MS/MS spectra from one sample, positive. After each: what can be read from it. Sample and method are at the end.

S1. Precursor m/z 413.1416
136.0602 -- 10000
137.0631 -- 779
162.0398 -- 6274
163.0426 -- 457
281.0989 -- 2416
Level 2: N6-Threonylcarbamoyladenosine | C15H20N6O8 | [M+H]+ | CC(O)C(NC(=O)Nc1ncnc2c1ncn2C1OC(CO)C(O)C1O)C(=O)O. Belongs to Nucleosides, nucleotides, and analogues > Purine nucleosides. Retention time: 130 s.

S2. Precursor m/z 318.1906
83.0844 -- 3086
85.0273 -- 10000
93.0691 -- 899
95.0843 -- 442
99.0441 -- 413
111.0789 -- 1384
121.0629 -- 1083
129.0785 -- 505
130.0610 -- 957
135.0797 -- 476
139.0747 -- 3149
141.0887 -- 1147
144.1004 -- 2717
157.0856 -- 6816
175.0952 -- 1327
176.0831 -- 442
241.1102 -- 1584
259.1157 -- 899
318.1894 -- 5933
Lipid: CAR 8:1;O2 (C15H27NO6, [M+H]+). Only the carbons, unsaturation and extra oxygens of the chain are known. Retention time: 151 s.

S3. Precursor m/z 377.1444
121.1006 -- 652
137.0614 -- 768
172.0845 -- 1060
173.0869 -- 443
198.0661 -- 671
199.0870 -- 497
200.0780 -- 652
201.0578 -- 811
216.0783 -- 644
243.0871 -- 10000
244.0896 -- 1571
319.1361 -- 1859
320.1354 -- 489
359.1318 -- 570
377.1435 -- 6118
Level 3: C17H20N4O6 | [M+H]+ | Riboflavin or isomer | Cc1cc2nc3c(=O)[nH]c(=O)nc-3n(CC(O)C(O)C(O)CO)c2cc1C. Class: Organoheterocyclic compounds / Pteridines and derivatives. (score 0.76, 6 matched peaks). Retention time: 154 s.

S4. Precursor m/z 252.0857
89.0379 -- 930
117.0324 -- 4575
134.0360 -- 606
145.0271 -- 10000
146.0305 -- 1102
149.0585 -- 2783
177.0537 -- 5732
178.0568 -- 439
The ion is C12H14NO5+. Retention time: 158 s.

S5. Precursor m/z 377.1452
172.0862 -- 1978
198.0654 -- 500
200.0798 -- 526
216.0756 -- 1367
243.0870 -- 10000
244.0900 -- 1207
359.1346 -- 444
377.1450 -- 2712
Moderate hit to Riboflavin, Cc1cc2nc3c(=O)[nH]c(=O)nc-3n(CC(O)C(O)C(O)CO)c2cc1C; C17H20N4O6 as [M+H]+. The formula is firmer than the structure. Compound class: Organoheterocyclic compounds > Pteridines and derivatives. Retention time: 166 s.

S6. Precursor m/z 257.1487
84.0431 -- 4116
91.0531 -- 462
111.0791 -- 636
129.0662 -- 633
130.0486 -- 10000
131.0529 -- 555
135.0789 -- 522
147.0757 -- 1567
Ion C12H21N2O4+, likely [M+H]+ of C12H20N2O4; structure open. Class: Carboxylic acids and derivatives. Retention time: 166 s.
Possible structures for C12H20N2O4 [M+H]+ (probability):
- 15% N(2)-[(2E)-3-methylhex-2-enoyl]-glutamine, CCCC(C)=CC(=O)NC(CCC(N)=O)C(=O)O
- 14% 5-amino-2-(hept-2-enoylamino)-5-oxopentanoic acid, CCCCC=CC(=O)NC(CCC(N)=O)C(=O)O (in silico)
- 71% not listed

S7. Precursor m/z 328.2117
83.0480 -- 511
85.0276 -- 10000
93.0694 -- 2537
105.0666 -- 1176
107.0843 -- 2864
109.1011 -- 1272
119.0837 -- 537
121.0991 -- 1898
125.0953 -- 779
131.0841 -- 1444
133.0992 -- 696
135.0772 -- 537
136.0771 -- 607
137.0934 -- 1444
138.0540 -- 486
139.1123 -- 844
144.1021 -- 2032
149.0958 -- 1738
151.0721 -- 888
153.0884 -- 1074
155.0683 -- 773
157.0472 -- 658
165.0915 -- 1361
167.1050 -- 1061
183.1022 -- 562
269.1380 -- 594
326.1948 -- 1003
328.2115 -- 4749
Fragments are those of a acylcarnitine. Mass fits CAR 10:2;O, C17H29NO5, as [M+H]+. Retention time: 176 s.

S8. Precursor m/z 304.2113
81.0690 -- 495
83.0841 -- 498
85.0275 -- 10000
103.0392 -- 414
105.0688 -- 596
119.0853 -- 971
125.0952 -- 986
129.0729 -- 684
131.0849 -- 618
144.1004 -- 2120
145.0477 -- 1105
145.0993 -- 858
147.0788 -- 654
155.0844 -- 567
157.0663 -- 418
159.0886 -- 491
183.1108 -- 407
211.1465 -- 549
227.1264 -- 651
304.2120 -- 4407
acylcarnitine; CAR 8:0;O; C15H29NO5; [M+H]+. Retention time: 184 s.

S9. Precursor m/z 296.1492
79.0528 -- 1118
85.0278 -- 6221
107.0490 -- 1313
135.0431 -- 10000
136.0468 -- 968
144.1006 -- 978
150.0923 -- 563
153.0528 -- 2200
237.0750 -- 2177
The ion is C15H22NO5+. Retention time: 185 s.

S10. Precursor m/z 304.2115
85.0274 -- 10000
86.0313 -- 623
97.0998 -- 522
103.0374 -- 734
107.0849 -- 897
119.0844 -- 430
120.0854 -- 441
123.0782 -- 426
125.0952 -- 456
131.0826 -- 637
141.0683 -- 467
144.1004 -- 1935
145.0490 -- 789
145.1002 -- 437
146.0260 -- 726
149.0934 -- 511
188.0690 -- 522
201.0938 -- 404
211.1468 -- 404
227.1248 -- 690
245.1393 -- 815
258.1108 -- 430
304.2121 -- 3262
[M+H]+ of CAR 8:0;O, C15H29NO5 (rule-based lipid annotation). Retention time: 186 s.

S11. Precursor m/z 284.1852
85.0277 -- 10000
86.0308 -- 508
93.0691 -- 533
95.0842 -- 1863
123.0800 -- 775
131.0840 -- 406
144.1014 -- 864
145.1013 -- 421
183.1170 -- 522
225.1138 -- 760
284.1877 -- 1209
The ion is C15H26NO4+. Retention time: 189 s.

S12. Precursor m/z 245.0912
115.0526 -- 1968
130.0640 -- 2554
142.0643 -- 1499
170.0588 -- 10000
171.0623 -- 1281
Ion C13H13N2O3+, likely [M+H]+ of C13H12N2O3; structure open. Class: Carboxylic acids and derivatives. Retention time: 193 s.
Possible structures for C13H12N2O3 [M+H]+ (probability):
- 30% Indolyl-3-acryloylglycine, O=C(O)CNC(=O)C=Cc1c[nH]c2ccccc12
- 18% 2-[3-(1H-indol-2-yl)prop-2-enoylamino]acetic acid, O=C(O)CNC(=O)C=Cc1cc2ccccc2[nH]1
- 52% not listed

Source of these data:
Organism: Homo sapiens
MS platform: maXis
Study design: Human urine from 10 individuals was aliquoted in biological triplicates and stored under five different conditions. The study compares how storage method affects the urine metabolome.
Treatment: shipping simulation
Material: urine
Project: Urine Storage Study 5.16.22
Accession: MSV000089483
